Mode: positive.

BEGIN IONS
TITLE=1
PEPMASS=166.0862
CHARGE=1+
166.0860 24 C9H12NO2+ (precursor)
131.0492 3 C9H7O+ loss of H2O + NH3
125.0862 3
124.0864 6
121.0830 11
120.0802 100 C8H10N+ loss of CH2O2
111.0943 3
103.0541 7 C8H7+ loss of CH5NO2
95.0587 4
79.0535 3 C6H7+ loss of C3H5NO2
END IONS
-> C9H11NO2, seen as [M+H]+. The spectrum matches Phenylalanine, NC(Cc1ccccc1)C(=O)O (MSI level 2). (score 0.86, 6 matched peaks). Observed at 526 s.

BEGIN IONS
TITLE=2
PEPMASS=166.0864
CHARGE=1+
166.0900 22
149.0630 4
139.1237 5
131.0492 9 C9H7O+ loss of H2O + NH3
124.0850 8
122.0823 4
121.0827 12
120.0801 100 C8H10N+ loss of CH2O2
103.0563 4
93.0691 5 C7H9+ loss of C2H3NO2
END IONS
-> Likely formula C9H11NO2 ([M+H]+, ion C9H12NO2+). Confidence 1.00. Observed at 546 s.
Chance of each structure: Cinnamic acid, O=C(O)C=Cc1ccccc1 as [M+NH4]+ (0.07) | Phenylalanine, NC(Cc1ccccc1)C(=O)O as [M+H]+ (0.05) | not listed (0.88)

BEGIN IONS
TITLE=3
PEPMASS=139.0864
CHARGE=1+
139.0863 100 C7H11N2O+ (precursor)
123.0718 10
121.0762 38 C7H9N2+ loss of H2O
121.0347 4
120.0473 6
END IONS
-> Likely formula C7H10N2O ([M+H]+, ion C7H11N2O+). Confidence 0.92. Observed at 566 s.
Chance of each structure for C7H10N2O [M+H]+: 2-hydroxy-1-methyl-3,4-dihydro-2H-pyridine-5-carbonitrile, CN1C=C(C#N)CCC1O (0.15) | (5-cyclopropyl-1H-imidazol-2-yl)methanol, OCc1ncc(C2CC2)[nH]1 (0.06) | 6-methyl-6,7-dihydro-5H-pyrrolo[1,2-a]imidazol-7-ol, CC1Cn2ccnc2C1O (0.05) | not listed (0.74)

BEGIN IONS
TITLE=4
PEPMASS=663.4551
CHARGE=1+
663.4491 100 C42H64O4P+ (precursor)
608.4006 35
607.3873 100 C38H56O4P+ loss of C4H8
551.3332 31
496.2662 28
495.2629 68 C30H40O4P+ loss of C12H24
440.2173 23
439.1994 88 C26H32O4P+
383.1426 55 C22H24O4P+
327.0759 52 C18H16O4P+
END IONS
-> Level 3: C42H63O4P | [M+H]+ | Tris(2,4-di-tert-butylphenyl)phosphate or isomer | c1cc(C(C)(C)C)cc(C(C)(C)C)c1OP(=O)(Oc1ccc(C(C)(C)C)cc1C(C)(C)C)Oc1ccc(C(C)(C)C)cc1C(C)(C)C. Observed at 574 s.

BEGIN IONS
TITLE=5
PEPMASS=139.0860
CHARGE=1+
139.0853 100 C7H11N2O+ (precursor)
122.0816 7
121.0750 31 C7H9N2+ loss of H2O
120.0634 3
119.9539 2
109.0753 16 C6H9N2+ loss of CH2O
100.9906 2
96.0680 3
81.0559 2
80.0487 4 C5H6N+ loss of C2H5NO
END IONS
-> Likely formula C7H10N2O ([M+H]+, ion C7H11N2O+). Confidence 0.89. Observed at 620 s.
Chance of each structure for C7H10N2O [M+H]+: 2-(3-methylpyrazin-2-yl)ethanol, Cc1nccnc1CCO (0.15) | 2-(6-methylpyrazin-2-yl)ethanol, Cc1cncc(CCO)n1 (0.15) | 2-(5-methylpyrazin-2-yl)ethanol, Cc1cnc(CCO)cn1 (0.05) | 3-(2-methyl-1H-imidazol-5-yl)prop-2-en-1-ol, Cc1ncc(C=CCO)[nH]1 (0.03) | not listed (0.62)

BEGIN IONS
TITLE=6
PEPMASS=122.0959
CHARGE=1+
122.0952 30 C8H12N+ (precursor)
114.9661 7
105.0686 100 C8H9+ loss of NH3
104.0094 6
103.9354 7
80.0509 6 C5H6N+ loss of C3H6
END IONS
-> Ion formula C8H12N+; adduct and structure open. Confidence 0.95. Observed at 631 s.

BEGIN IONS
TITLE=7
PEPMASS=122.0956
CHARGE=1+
122.0951 13 C8H12N+ (precursor)
108.9574 9
105.0682 100 C8H9+ loss of NH3
94.0231 14
END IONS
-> Ion formula C8H12N+; adduct and structure open. Confidence 0.94. Observed at 632 s.

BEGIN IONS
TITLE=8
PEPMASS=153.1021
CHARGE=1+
153.1021 100 C8H13N2O+ (precursor)
136.9894 2
136.0869 3
135.0912 30 C8H11N2+ loss of H2O
126.9933 3
123.0916 13 C7H11N2+ loss of CH2O
122.0845 3
119.0170 2
110.0589 2 C6H8NO+ loss of C2H5N
107.0588 6 C6H7N2+ loss of C2H6O
END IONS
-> Likely formula C8H12N2O ([M+H]+, ion C8H13N2O+). Confidence 0.92. Observed at 653 s.
Chance of each structure for C8H12N2O [M+H]+: 2-(3,6-dimethylpyrazin-2-yl)ethanol, Cc1cnc(C)c(CCO)n1 (0.30) | 2-(5,6-dimethylpyrazin-2-yl)ethanol, Cc1ncc(CCO)nc1C (0.07) | Cc1cnc(CCO)c(C)n1 (in silico) (0.06) | not listed (0.57)

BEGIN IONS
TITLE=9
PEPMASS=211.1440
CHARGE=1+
211.1441 100 C11H19N2O2+ (precursor)
183.1471 8 C10H19N2O+ loss of CO
155.1539 3 C9H19N2+ loss of C2O2
154.0690 3
138.1258 4 C9H16N+ loss of C2H3NO2
113.0689 2
110.0585 2 C6H8NO+ loss of C5H11NO
99.0867 2
87.0988 3
86.0951 11 C5H12N+ loss of C6H7NO2
END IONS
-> Ion formula C11H19N2O2+; adduct and structure open. Likely class: Carboxylic acids and derivatives. Confidence 0.97. Observed at 662 s.
Chance of each structure for C11H18N2O2 [M+H]+: Cyclo(proline-leucine), CC(C)CC1NC(=O)C2CCCN2C1=O (0.29) | CCCCC1NC(=O)C2CCCN2C1=O (0.06) | not listed (0.65)

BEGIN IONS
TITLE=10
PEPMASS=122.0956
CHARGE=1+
122.0965 30 C8H12N+ (precursor)
105.0683 100 C8H9+ loss of NH3
99.9456 6
81.0338 9
END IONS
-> Ion formula C8H12N+; adduct and structure open. Confidence 0.95. Observed at 665 s.

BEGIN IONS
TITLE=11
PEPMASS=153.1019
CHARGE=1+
153.1013 100 C8H13N2O+ (precursor)
135.0901 13 C8H11N2+ loss of H2O
134.0702 4
123.0911 32 C7H11N2+ loss of CH2O
122.0849 4
120.0645 3
113.9632 3
111.0816 3 C7H11O+ loss of CH2N2
107.0591 3 C6H7N2+ loss of C2H6O
105.0341 3
END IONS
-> Likely formula C8H12N2O ([M+H]+, ion C8H13N2O+). Confidence 0.91. Observed at 684 s.
Chance of each structure for C8H12N2O [M+H]+: 2-(3,6-dimethylpyrazin-2-yl)ethanol, Cc1cnc(C)c(CCO)n1 (0.30) | 2-(5,6-dimethylpyrazin-2-yl)ethanol, Cc1ncc(CCO)nc1C (0.07) | Cc1cnc(CCO)c(C)n1 (in silico) (0.06) | not listed (0.57)

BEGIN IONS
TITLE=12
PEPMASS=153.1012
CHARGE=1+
153.1012 100 C8H13N2O+ (precursor)
135.0904 56 C8H11N2+ loss of H2O
135.0502 7
124.0910 6
124.0367 5
123.0900 33 C7H11N2+ loss of CH2O
113.0707 5 C5H9N2O+ loss of C3H4
110.0684 5
109.0741 4 C6H9N2+ loss of C2H4O
108.0624 5
END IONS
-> Likely formula C8H12N2O ([M+H]+, ion C8H13N2O+). Confidence 0.92. Observed at 685 s.
Chance of each structure for C8H12N2O [M+H]+: 2-(3,6-dimethylpyrazin-2-yl)ethanol, Cc1cnc(C)c(CCO)n1 (0.30) | 2-(5,6-dimethylpyrazin-2-yl)ethanol, Cc1ncc(CCO)nc1C (0.07) | Cc1cnc(CCO)c(C)n1 (in silico) (0.06) | not listed (0.57)

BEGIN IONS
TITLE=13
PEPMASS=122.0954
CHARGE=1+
122.0940 43
106.0716 8
105.0689 100 C8H9+ loss of NH3
99.9334 6
79.0525 12 C6H7+ loss of C2H5N
END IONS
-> Ion formula C8H12N+; adduct and structure open. Likely class: Benzene and substituted derivatives. Confidence 1.00. Observed at 695 s.

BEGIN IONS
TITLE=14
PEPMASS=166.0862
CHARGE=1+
166.0853 48 C9H12NO2+ (precursor)
147.1038 12
139.1203 28
138.1297 9
124.0881 27
123.0930 11
122.0862 17
120.0813 100 C8H10N+ loss of CH2O2
102.9689 26
84.9593 13
END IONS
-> Likely formula C9H11NO2 ([M+H]+, ion C9H12NO2+). Confidence 0.96. Observed at 702 s.
Chance of each structure for C9H11NO2 [M+H]+: Phenylalanine, NC(Cc1ccccc1)C(=O)O (0.34) | not listed (0.66)

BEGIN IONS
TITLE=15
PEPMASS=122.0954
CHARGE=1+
122.0975 52 C8H12N+ (precursor)
106.0736 6
105.0686 100 C8H9+ loss of NH3
83.0584 9
79.0545 9 C6H7+ loss of C2H5N
END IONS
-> Ion formula C8H12N+; adduct and structure open. Likely class: Benzene and substituted derivatives. Confidence 1.00. Observed at 707 s.

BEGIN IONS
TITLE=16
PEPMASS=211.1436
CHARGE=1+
211.1432 100 C11H19N2O2+ (precursor)
183.1508 5
138.1289 7 C9H16N+ loss of C2H3NO2
137.0688 3
126.1239 3
125.1075 3 C7H13N2+ loss of C4H6O2
114.0767 3
98.0602 11 C5H8NO+ loss of C6H11NO
86.0952 16 C5H12N+ loss of C6H7NO2
86.0626 3
END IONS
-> Ion formula C11H19N2O2+; adduct and structure open. Likely class: Carboxylic acids and derivatives. Confidence 0.96. Observed at 720 s.
Chance of each structure for C11H18N2O2 [M+H]+: Cyclo(proline-leucine), CC(C)CC1NC(=O)C2CCCN2C1=O (0.10) | CCCCC1NC(=O)C2CCCN2C1=O (0.09) | not listed (0.81)

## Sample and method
Organism: Escherichia coli
MS platform: maXis 4G
Study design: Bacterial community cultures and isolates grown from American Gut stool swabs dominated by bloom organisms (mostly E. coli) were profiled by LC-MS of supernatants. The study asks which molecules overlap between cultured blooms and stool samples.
Extract: solid-phase extraction, methanol eluate
Material: culture supernatant
Medium: tryptic soy broth
Dataset: AMG Bloom Attack
